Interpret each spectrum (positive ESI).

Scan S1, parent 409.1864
below 5%:
144.080
above 20% of base peak:
146.060 [C9H8NO+], 188.071 [C11H10NO2+], 205.097 [C11H13N2O2+]
Best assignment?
The ion is C22H25N4O4+. Class: Indoles and derivatives. Confidence 0.99. Eluted at 1.0 min.
Ranked candidates for C11H12N2O2 [2M+H]+: Tryptophan, NC(Cc1c[nH]c2ccccc12)C(=O)O 30%; something else 70%

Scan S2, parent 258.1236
below 5%:
119.049
above 20% of base peak:
95.060 [C5H7N2+], 112.087 [C5H10N3+], 147.044 [C9H7O2+], 258.123 [C14H16N3O2+ (precursor)]
What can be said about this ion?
C14H16N3O2+; most likely C14H15N3O2 as [M+H]+. No structure assigned. Class: Cinnamic acids and derivatives. Confidence 1.00. Eluted at 1.5 min.

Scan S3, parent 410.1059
below 5%:
147.987 [C3H2NO6+], 203.052 [C6H12NaO6+], 348.291, 369.141
5-20%:
185.043 [C6H10NaO5+]
above 20% of base peak:
248.053 [C10H11NNaO5+], 410.106 [C16H21NNaO10+ (precursor)]
Identity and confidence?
The ion is C16H21NNaO10+. May be an in-source fragment. Confidence 0.98. Eluted at 2.0 min.

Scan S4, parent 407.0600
above 20% of base peak:
145.029 [C9H5O2+], 177.055 [C10H9O3+], 199.037 [C10H8NaO3+], 231.011 [C6H8NaO8+]
Best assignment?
C16H16NaO11+; most likely C16H16O11 as [M+Na]+. No structure assigned. Confidence 0.99. Eluted at 2.1 min.
Ranked candidates for C16H16O11 [M+Na]+: 2-Feruloylhydroxycitric acid, COc1cc(C=CC(=O)OC(C(=O)O)C(O)(CC(=O)O)C(=O)O)ccc1O 45%; something else 55%

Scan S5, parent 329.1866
below 5%:
85.928, 251.142
5-20%:
121.065 [C8H9O+]
above 20% of base peak:
147.044 [C9H7O2+], 284.128 [C17H18NO3+ (loss of C2H7N)]
Annotation?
The ion is C19H25N2O3+. Confidence 0.99. Eluted at 3.1 min.

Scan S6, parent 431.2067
below 5%:
91.054
5-20%:
107.086 [C8H11+]
above 20% of base peak:
119.086 [C9H11+], 135.080 [C9H11O+]
What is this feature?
The ion is C24H31O7+. Confidence 0.98. Eluted at 3.8 min.

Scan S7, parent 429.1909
below 5%:
85.028, 111.044
5-20%:
83.049 [C5H7O+], 129.055 [C6H9O3+], 135.080 [C9H11O+], 147.065 [C6H11O4+]
above 20% of base peak:
119.086 [C9H11+], 133.065 [C9H9O+]
Which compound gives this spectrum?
The ion is C24H29O7+. Confidence 0.94. Eluted at 4.4 min.

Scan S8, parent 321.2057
below 5%:
235.170 [C15H23O2+ (loss of C4H6O2)], 303.229
5-20%:
275.200 [C18H27O2+ (loss of CH2O2)]
above 20% of base peak:
321.205 [C19H29O4+ (precursor)]
Best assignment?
The ion is C19H29O4+. Confidence 0.98. Eluted at 5.2 min.

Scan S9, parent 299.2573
5-20%:
85.065 [C5H9O+], 85.101 [C6H13+], 99.080 [C6H11O+], 107.086 [C8H11+], 111.081 [C7H11O+], 113.096 [C7H13O+], 119.086 [C9H11+], 125.132 [C9H17+], 141.128, 145.127, 147.117 [C11H15+], 149.133 [C11H17+], 151.148 [C11H19+], 162.998, 163.148 [C12H19+], 175.148, 179.144, 235.241 [C17H31+ (loss of CH2O2 + H2O)]
above 20% of base peak:
81.070 [C6H9+], 83.086 [C6H11+], 93.070 [C7H9+], 95.086 [C7H11+], 97.101 [C7H13+], 109.101 [C8H13+], 111.117 [C8H15+], 121.101 [C9H13+], 123.117 [C9H15+], 127.112 [C8H15O+], 133.101 [C10H13+], 135.117 [C10H15+], 161.133 [C12H17+], 245.227 [C18H29+ (loss of 3 H2O)], 253.253 [C17H33O+ (loss of CH2O2)], 263.237 [C18H31O+ (loss of 2 H2O)], 281.247 [C18H33O2+ (loss of H2O)], 299.258 [C18H35O3+ (precursor)]
Identity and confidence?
The ion is C18H35O3+. Confidence 1.00. Eluted at 5.4 min.

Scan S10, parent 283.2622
below 5%:
82.892, 85.101 [C6H13+], 89.060, 101.060, 107.085 [C8H11+], 111.081 [C7H11O+], 111.117 [C8H15+], 113.096 [C7H13O+], 137.132 [C10H17+], 139.112 [C9H15O+], 153.127, 165.164, 177.164, 191.179, 208.884, 212.199, 213.127, 231.900, 242.283, 265.217, 265.252 [C18H33O+ (loss of H2O)]
5-20%:
85.065 [C5H9O+], 93.070 [C7H9+], 97.101 [C7H13+], 99.080 [C6H11O+], 121.101 [C9H13+], 123.117 [C9H15+], 135.117 [C10H15+], 149.132 [C11H17+], 163.148, 247.242 [C18H31+ (loss of 2 H2O)]
above 20% of base peak:
81.070 [C6H9+], 83.086 [C6H11+], 95.086 [C7H11+], 109.101 [C8H13+], 283.262 [C18H35O2+ (precursor)]
What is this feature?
C18H34O2, [M+H]+: FA 18:1 or an isomer (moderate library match). Double-bond position and branching are not determined. Compound class: fatty acid. Eluted at 5.6 min.

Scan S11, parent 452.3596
below 5%:
165.989
5-20%:
163.133 [C8H19O3+], 252.164, 352.776, 387.678, 394.093
above 20% of base peak:
85.101 [C6H13+], 89.060 [C4H9O2+], 133.086 [C6H13O3+], 239.149 [C10H23O6+], 407.336 [C22H47O6+ (loss of CH3NO)]
Identity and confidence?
C23H50NO7+; most likely C23H46O7 as [M+NH4]+. No structure assigned. Class: Carboxylic acids and derivatives. Confidence 0.92. Eluted at 5.6 min.
Ranked candidates for C23H46O7 [M+NH4]+: C=CCCCCCCCCCOCCOCCOCCOCCOCCOCCO 8%; CCCCCCCCCCCCOCCOCCOCCOCCOCCOC=O (in silico) 8%; something else 84%

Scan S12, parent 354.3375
5-20%:
82.086, 97.107, 133.102 [C10H13+], 194.199, 198.169, 283.898, 331.257, 354.338 [C22H44NO2+ (precursor)]
above 20% of base peak:
81.070 [C6H9+], 83.085 [C6H11+], 91.928, 95.085 [C7H11+], 97.101 [C7H13+], 107.086 [C8H11+], 109.101 [C8H13+], 111.117 [C8H15+], 301.289 [C22H37+ (loss of 2 H2O + NH3)], 319.299 [C22H39O+ (loss of H2O + NH3)], 336.295
What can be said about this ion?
The ion is C22H44NO2+. Confidence 0.92. Eluted at 5.7 min.

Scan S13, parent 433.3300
below 5%:
79.964, 87.044 [C4H7O2+], 119.086 [C9H11+]
5-20%:
283.263 [C18H35O2+], 387.324 [C26H43O2+ (loss of CH2O2)]
above 20% of base peak:
433.329 [C27H45O4+ (precursor)]
Best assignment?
The ion is C27H45O4+. Confidence 0.92. Eluted at 5.8 min.
Ranked candidates for C27H44O4 [M+H]+: Calcitetrol, C=C1C(=CC=C2CCCC3(C)C2CCC3C(C)CCC(O)C(C)(C)O)CC(O)CC1O 11%; Cc1cc(CCCCCCC(C)(C)C(=O)O)c(C)c(C)c1CCCCC(C)(C)OC=O 3%; something else 86%

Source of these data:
Species: Zea mays, Bacillus subtilis
Mass spectrometer: Q-Exactive
Preparation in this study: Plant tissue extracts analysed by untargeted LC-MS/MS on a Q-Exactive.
Material: root
Time: time point T1
Title: Corn Time Laps II
